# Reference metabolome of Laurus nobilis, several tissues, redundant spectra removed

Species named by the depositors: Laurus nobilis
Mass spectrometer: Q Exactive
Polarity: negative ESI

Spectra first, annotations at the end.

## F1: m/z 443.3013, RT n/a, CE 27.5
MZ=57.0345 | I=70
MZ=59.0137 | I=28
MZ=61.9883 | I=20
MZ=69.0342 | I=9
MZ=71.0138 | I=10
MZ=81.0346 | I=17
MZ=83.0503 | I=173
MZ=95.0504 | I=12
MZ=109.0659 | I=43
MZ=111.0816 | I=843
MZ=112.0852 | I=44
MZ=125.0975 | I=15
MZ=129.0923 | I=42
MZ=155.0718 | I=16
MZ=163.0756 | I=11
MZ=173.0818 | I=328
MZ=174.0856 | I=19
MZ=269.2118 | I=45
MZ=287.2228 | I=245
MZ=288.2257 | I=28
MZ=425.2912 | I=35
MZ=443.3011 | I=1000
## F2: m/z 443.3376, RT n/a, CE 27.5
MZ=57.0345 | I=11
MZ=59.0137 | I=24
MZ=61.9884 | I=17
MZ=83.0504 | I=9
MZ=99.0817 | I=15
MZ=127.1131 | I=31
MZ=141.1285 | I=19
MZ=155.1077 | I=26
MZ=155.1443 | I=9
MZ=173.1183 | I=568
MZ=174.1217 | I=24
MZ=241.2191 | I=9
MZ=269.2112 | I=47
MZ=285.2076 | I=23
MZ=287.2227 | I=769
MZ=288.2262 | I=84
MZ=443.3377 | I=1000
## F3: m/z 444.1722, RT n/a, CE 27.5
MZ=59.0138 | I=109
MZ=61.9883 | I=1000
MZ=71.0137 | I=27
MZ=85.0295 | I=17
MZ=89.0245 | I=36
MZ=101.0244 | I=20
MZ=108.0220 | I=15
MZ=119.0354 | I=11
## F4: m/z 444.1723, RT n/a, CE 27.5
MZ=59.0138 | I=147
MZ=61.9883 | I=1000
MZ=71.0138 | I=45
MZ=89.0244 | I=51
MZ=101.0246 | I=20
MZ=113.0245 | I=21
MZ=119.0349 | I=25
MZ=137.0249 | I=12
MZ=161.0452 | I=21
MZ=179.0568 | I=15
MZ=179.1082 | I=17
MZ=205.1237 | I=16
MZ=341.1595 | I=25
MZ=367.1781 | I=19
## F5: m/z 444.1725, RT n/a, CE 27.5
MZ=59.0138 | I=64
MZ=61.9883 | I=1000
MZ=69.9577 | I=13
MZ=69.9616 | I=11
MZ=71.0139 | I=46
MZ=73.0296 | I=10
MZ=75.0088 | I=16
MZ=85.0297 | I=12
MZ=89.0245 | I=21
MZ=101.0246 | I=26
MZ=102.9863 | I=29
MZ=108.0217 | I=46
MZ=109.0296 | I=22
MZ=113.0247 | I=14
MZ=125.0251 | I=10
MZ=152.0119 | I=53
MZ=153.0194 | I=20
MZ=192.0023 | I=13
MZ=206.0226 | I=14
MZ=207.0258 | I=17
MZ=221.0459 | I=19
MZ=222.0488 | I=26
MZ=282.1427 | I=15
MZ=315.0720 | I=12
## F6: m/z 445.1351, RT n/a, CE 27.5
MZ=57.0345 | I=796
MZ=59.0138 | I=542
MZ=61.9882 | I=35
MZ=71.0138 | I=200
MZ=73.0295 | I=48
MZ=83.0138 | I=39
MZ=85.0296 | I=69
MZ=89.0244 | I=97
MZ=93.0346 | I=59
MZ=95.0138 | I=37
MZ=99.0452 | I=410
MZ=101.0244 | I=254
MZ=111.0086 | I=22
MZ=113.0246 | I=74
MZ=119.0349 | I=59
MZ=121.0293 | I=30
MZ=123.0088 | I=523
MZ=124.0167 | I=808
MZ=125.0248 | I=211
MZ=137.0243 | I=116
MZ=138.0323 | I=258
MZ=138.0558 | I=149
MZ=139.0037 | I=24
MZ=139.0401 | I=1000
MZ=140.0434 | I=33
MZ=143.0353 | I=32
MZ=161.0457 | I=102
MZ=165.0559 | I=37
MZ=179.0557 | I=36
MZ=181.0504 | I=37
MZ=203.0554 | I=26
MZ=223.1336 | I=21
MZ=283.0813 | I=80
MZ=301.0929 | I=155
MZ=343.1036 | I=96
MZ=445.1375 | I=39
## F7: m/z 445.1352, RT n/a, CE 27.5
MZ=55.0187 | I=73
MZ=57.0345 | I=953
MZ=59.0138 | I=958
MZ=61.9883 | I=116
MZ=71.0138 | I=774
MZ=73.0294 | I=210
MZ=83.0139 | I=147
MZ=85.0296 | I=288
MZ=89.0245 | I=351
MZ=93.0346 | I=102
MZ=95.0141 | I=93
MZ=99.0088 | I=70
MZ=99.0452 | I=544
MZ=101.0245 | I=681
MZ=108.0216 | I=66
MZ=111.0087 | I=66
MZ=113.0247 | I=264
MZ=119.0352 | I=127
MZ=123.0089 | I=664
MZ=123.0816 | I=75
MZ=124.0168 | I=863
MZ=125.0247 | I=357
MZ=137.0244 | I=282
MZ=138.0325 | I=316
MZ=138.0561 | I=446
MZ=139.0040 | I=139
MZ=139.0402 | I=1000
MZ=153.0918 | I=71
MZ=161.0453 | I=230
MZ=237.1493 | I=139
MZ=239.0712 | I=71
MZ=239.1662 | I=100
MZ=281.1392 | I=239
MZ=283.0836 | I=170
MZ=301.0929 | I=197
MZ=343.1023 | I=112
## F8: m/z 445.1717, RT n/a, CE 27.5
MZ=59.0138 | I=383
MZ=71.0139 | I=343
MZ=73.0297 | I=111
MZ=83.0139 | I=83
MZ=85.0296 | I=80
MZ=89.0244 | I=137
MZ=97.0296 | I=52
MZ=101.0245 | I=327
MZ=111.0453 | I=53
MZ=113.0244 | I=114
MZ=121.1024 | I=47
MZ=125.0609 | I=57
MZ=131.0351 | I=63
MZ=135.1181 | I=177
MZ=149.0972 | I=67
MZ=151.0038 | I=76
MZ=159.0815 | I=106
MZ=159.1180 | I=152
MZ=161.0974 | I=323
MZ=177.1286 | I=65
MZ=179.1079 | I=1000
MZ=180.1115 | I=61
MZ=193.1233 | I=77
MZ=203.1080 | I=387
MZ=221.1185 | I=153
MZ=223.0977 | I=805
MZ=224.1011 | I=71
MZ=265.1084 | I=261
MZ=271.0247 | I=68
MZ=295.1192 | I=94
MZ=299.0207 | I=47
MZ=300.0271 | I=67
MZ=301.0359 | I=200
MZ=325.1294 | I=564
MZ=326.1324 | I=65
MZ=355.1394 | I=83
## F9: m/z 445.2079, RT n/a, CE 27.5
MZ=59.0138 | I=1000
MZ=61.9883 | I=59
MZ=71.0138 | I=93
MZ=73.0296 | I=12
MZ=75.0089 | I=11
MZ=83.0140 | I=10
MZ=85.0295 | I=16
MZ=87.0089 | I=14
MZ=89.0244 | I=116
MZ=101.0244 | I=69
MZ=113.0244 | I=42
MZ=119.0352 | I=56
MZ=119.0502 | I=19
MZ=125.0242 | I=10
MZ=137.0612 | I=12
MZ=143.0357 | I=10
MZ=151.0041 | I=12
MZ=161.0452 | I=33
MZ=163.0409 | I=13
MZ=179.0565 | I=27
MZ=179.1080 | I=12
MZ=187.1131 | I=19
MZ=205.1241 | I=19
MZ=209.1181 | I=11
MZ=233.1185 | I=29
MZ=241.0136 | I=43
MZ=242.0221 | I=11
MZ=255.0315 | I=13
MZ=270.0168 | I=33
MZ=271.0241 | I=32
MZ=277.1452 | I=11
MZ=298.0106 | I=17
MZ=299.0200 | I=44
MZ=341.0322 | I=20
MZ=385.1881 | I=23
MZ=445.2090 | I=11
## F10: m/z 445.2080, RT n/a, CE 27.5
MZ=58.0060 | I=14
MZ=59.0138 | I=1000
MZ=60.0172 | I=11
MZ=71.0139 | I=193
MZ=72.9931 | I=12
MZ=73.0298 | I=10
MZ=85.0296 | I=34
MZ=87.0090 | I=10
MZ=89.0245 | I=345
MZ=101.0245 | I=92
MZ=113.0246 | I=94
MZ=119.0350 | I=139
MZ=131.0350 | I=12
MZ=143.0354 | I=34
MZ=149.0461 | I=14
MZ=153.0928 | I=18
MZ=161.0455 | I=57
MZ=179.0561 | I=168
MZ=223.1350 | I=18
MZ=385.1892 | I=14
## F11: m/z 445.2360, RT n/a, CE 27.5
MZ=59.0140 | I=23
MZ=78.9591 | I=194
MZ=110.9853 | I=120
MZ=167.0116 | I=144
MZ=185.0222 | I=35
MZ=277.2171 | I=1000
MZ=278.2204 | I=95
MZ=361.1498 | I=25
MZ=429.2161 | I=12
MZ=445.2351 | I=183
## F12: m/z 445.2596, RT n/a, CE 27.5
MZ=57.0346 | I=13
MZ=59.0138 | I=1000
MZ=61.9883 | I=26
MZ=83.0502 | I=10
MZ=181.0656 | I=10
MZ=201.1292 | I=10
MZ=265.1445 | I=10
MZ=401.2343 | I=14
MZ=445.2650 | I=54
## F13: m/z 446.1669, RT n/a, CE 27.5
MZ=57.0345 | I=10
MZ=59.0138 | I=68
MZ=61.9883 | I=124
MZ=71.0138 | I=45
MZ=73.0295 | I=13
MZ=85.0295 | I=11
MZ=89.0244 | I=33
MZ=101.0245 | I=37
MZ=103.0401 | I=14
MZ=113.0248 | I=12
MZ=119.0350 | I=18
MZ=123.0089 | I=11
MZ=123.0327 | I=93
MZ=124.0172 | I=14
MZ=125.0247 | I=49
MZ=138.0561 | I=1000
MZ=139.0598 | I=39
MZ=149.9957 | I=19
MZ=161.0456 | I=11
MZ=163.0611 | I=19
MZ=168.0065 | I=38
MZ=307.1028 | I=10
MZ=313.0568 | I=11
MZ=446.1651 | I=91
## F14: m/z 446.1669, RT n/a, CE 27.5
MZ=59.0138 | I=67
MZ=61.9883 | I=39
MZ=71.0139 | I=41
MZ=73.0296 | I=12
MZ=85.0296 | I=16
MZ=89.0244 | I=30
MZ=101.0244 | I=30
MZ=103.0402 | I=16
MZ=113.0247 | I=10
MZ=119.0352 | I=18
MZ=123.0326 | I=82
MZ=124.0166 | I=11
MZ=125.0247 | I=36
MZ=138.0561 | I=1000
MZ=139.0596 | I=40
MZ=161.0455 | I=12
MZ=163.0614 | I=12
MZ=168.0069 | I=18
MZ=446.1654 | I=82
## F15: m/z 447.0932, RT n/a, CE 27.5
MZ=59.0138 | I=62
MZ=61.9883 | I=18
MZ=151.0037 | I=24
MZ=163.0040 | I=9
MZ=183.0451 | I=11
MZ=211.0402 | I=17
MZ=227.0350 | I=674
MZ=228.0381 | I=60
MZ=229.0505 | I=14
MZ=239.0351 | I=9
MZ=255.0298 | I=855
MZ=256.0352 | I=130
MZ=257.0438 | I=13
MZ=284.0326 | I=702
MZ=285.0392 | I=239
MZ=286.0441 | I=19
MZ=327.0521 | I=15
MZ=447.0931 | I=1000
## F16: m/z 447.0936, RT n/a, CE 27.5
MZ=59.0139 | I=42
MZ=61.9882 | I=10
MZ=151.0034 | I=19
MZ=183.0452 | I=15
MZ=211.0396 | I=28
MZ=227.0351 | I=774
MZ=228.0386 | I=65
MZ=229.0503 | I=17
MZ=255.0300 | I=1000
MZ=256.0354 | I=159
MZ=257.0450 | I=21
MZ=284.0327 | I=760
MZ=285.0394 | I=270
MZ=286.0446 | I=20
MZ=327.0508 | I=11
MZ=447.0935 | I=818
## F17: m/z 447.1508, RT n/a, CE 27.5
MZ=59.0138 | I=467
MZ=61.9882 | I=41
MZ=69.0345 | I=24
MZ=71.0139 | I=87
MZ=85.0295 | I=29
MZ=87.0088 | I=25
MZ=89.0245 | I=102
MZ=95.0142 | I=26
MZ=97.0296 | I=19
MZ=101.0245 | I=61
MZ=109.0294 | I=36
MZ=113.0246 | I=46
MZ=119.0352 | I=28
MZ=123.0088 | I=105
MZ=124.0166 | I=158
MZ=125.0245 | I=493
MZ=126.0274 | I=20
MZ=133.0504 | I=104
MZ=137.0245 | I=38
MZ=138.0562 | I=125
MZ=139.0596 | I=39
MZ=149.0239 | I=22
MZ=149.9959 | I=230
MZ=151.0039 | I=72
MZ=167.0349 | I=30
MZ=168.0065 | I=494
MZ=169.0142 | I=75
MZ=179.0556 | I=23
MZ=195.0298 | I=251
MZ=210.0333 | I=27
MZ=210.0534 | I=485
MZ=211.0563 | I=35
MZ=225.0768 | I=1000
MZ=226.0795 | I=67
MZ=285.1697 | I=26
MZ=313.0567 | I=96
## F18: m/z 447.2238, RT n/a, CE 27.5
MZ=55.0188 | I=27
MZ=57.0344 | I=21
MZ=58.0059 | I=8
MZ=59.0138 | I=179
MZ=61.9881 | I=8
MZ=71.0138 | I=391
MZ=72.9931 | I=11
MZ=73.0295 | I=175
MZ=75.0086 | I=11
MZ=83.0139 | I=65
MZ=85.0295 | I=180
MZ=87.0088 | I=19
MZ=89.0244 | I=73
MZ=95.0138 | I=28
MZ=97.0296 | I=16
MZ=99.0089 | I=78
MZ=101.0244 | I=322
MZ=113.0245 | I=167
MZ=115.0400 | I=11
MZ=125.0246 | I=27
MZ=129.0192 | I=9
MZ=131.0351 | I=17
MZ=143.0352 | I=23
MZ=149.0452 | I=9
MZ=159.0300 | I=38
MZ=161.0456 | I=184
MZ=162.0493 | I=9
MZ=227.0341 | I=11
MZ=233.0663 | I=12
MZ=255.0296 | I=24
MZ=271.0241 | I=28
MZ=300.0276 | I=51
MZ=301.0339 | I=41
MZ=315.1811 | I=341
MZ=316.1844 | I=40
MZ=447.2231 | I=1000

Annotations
F1 (443.3013): Likely formula C24H44O7 ([M-H]-, ion C24H43O7-).
Peak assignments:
  57.0345: C3H5O-
  83.0503: C5H7O-
  109.0659: C7H9O-
  111.0816: C7H11O-
  129.0923: C7H13O2-
  173.0818: C8H13O4-
  287.2228: C16H31O4- loss of C8H12O3
  425.2912: C24H41O6- loss of H2O
  443.3011: precursor
F2 (443.3376): Likely formula C25H48O6 ([M-H]-, ion C25H47O6-). Likely class: Fatty Acyls.
Peak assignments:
  127.1131: C8H15O-
  173.1183: C9H17O3-
  287.2227: C16H31O4- loss of C9H16O2
  443.3377: precursor
F3 (444.1722): Level 4: C16H30NO13-.
Peak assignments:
  59.0138: C2H3O2-
F4 (444.1723): Precursor ion composition C16H30NO13-; no structure assigned.
Peak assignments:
  59.0138: C2H3O2-
  71.0138: C3H3O2-
  89.0244: C3H5O3-
F5 (444.1725): No annotation.
F6 (445.1351): Likely formula C19H26O12 ([M-H]-, ion C19H25O12-).
Peak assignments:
  57.0345: C3H5O-
  59.0138: C2H3O2-
  71.0138: C3H3O2-
  73.0295: C3H5O2-
  85.0296: C4H5O2-
  89.0244: C3H5O3-
  93.0346: C6H5O-
  99.0452: C5H7O2-
  101.0244: C4H5O3-
  113.0246: C5H5O3-
  119.0349: C4H7O4-
  124.0167: C6H4O3-•
  125.0248: C6H5O3-
  137.0243: C7H5O3-
  138.0323: C7H6O3-•
  139.0401: C7H7O3-
  161.0457: C6H9O5-
  301.0929: C13H17O8- loss of C6H8O4
  343.1036: C15H19O9- loss of C4H6O3
  445.1375: precursor
Chance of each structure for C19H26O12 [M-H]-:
  COc1cc(OC2OC(COC(=O)CC(C)(O)CC(=O)O)C(O)C(O)C2O)ccc1O 20%
  COc1cc(O)ccc1OC1OC(COC(=O)CC(C)(O)CC(=O)O)C(O)C(O)C1O (in silico) 3%
  other 77%
F7 (445.1352): Composition C19H25O12-; not identified further.
Peak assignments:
  55.0187: C3H3O-
  57.0345: C3H5O-
  59.0138: C2H3O2-
  71.0138: C3H3O2-
  73.0294: C3H5O2-
  83.0139: C4H3O2-
  85.0296: C4H5O2-
  89.0245: C3H5O3-
  93.0346: C6H5O-
  95.0141: C5H3O2-
  99.0088: C4H3O3-
  99.0452: C5H7O2-
  101.0245: C4H5O3-
  111.0087: C5H3O3-
  113.0247: C5H5O3-
  119.0352: C4H7O4-
  123.0816: C8H11O-
  124.0168: C6H4O3-•
  125.0247: C6H5O3-
  137.0244: C7H5O3-
  138.0325: C7H6O3-•
  139.0402: C7H7O3-
  153.0918: C9H13O2-
  161.0453: C6H9O5-
  237.1493: C14H21O3-
  239.0712: C15H11O3-
  281.1392: C15H21O5- loss of C4H4O7
  283.0836: C13H15O7- loss of C6H10O5
  301.0929: C13H17O8- loss of C6H8O4
F8 (445.1717): Composition C20H29O11-; not identified further.
Peak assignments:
  59.0138: C2H3O2-
  71.0139: C3H3O2-
  73.0297: C3H5O2-
  83.0139: C4H3O2-
  85.0296: C4H5O2-
  89.0244: C3H5O3-
  97.0296: C5H5O2-
  101.0245: C4H5O3-
  111.0453: C6H7O2-
  113.0244: C5H5O3-
  121.1024: C9H13-
  125.0609: C7H9O2-
  131.0351: C5H7O4-
  135.1181: C10H15-
  149.0972: C10H13O-
  159.0815: C11H11O-
  159.1180: C12H15-
  161.0974: C11H13O-
  177.1286: C12H17O-
  179.1079: C11H15O2-
  193.1233: C12H17O2-
  203.1080: C13H15O2-
  221.1185: C13H17O3-
  223.0977: C12H15O4-
  265.1084: C14H17O5- loss of C6H12O6
  295.1192: C15H19O6- loss of C5H10O5
  325.1294: C16H21O7- loss of C4H8O4
F9 (445.2079): Likely formula C21H34O10 ([M-H]-, ion C21H33O10-). Likely class: Prenol lipids.
Peak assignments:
  59.0138: C2H3O2-
  71.0138: C3H3O2-
  89.0244: C3H5O3-
  101.0244: C4H5O3-
  113.0244: C5H5O3-
  119.0352: C4H7O4-
  445.2090: precursor
Chance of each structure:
  CC(C=CC1(O)C(C)(C)CC(OC2OC(CO)C(O)C(O)C2O)CC1(C)O)=CC(=O)O as [M-H]- 5%
  CC(=O)C=CC=C1C(C)(C)CC(OC2OC(CO)C(O)C(O)C2O)CC1(C)O as [M+HCOO]- 4%
  CC(=CCC(COC1OC(CO)C(O)C(O)C1O)C(C)C(=O)O)CC1CC(C)C(=O)O1 as [M-H]- 3%
  other 88%
F10 (445.2080): Likely formula C21H34O10 ([M-H]-, ion C21H33O10-). Likely class: Prenol lipids.
Peak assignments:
  59.0138: C2H3O2-
  71.0139: C3H3O2-
  89.0245: C3H5O3-
  101.0245: C4H5O3-
  113.0246: C5H5O3-
  119.0350: C4H7O4-
  161.0455: C6H9O5-
  179.0561: C6H11O6-
Chance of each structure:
  CC(C=CC1(O)C(C)(C)CC(OC2OC(CO)C(O)C(O)C2O)CC1(C)O)=CC(=O)O as [M-H]- 5%
  CC(=O)C=CC=C1C(C)(C)CC(OC2OC(CO)C(O)C(O)C2O)CC1(C)O as [M+HCOO]- 4%
  CC(=CCC(COC1OC(CO)C(O)C(O)C1O)C(C)C(=O)O)CC1CC(C)C(=O)O1 as [M-H]- 3%
  other 88%
F11 (445.2360): Likely formula C22H39O7P ([M-H]-, ion C22H38O7P-). Likely class: Glycerophospholipids.
Peak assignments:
  78.9591: O3P-
  110.9853: CH4O4P-
  167.0116: C4H8O5P-
  277.2171: C18H29O2- loss of C4H9O5P
  445.2351: precursor
Chance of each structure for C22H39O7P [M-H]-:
  CCC=CCC=CCC=CCCCCCCCC(=O)OCC(O)COP(=O)(O)OC (in silico) 13%
  CCC=CCC=CCC=CCCCCCCCC(=O)OC(CO)COP(=O)(O)OC (in silico) 4%
  other 83%
F12 (445.2596): Unassigned.
F13 (446.1669): Composition C19H28NO11-; not identified further.
Peak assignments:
  59.0138: C2H3O2-
  71.0138: C3H3O2-
  125.0247: C6H5O3-
  138.0561: C7H8NO2-
  446.1651: precursor
F14 (446.1669): Likely formula C19H29NO11 ([M-H]-, ion C19H28NO11-).
Peak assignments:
  59.0138: C2H3O2-
  71.0139: C3H3O2-
  138.0561: C7H8NO2-
  446.1654: precursor
F15 (447.0932): Kaempferol-3-O-glucoside, C21H20O11, [M-H]-, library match (level 2). SMILES O=c1c(OC2OC(CO)C(O)C(O)C2O)c(-c2ccc(O)cc2)oc2cc(O)cc(O)c12 Regioisomers cannot be ruled out by MS2.
Peak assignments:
  227.0350: C13H7O4-
  229.0505: C13H9O4-
  284.0326: C15H8O6-•
  447.0931: precursor
F16 (447.0936): Neutral formula C21H20O11 ([M-H]-); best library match Kaempferol-3-O-glucoside, SMILES C(O)C1OC(Oc2c(-c3ccc(O)cc3)oc3cc(O)cc(O)c3c2=O)C(O)C(O)C1O. Regioisomers cannot be ruled out by MS2.
Peak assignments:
  183.0452: C12H7O2-
  211.0396: C13H7O3-
  227.0351: C13H7O4-
  229.0503: C13H9O4-
  284.0327: C15H8O6-•
  447.0935: precursor
F17 (447.1508): Composition C19H27O12-; not identified further.
Peak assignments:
  59.0138: C2H3O2-
  71.0139: C3H3O2-
  89.0245: C3H5O3-
  101.0245: C4H5O3-
  113.0246: C5H5O3-
  124.0166: C6H4O3-•
  125.0245: C6H5O3-
  133.0504: C5H9O4-
  168.0065: C7H4O5-•
  169.0142: C7H5O5-
  195.0298: C9H7O5-
  210.0534: C10H10O5-•
  225.0768: C11H13O5-
  313.0567: C13H13O9- loss of C6H14O3
Chance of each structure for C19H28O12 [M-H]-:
  COC(=O)C1=COC(OC2OC(CO)C(O)C(O)C2O)C2C1C(O)CC2(C)OC(C)=O 16%
  COC(=O)C1=COC(OC2OC(CO)C(O)C(O)C2O)C2C(C)(OC(C)=O)CCC12O 5%
  other 79%
F18 (447.2238): Likely formula C21H36O10 ([M-H]-, ion C21H35O10-). Likely class: Prenol lipids.
Peak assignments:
  55.0188: C3H3O-
  57.0344: C3H5O-
  59.0138: C2H3O2-
  71.0138: C3H3O2-
  73.0295: C3H5O2-
  83.0139: C4H3O2-
  85.0295: C4H5O2-
  87.0088: C3H3O3-
  89.0244: C3H5O3-
  95.0138: C5H3O2-
  97.0296: C5H5O2-
  99.0089: C4H3O3-
  101.0244: C4H5O3-
  113.0245: C5H5O3-
  125.0246: C6H5O3-
  131.0351: C5H7O4-
  143.0352: C6H7O4-
  159.0300: C6H7O5-
  161.0456: C6H9O5-
  315.1811: C16H27O6- loss of C5H8O4
  447.2231: precursor
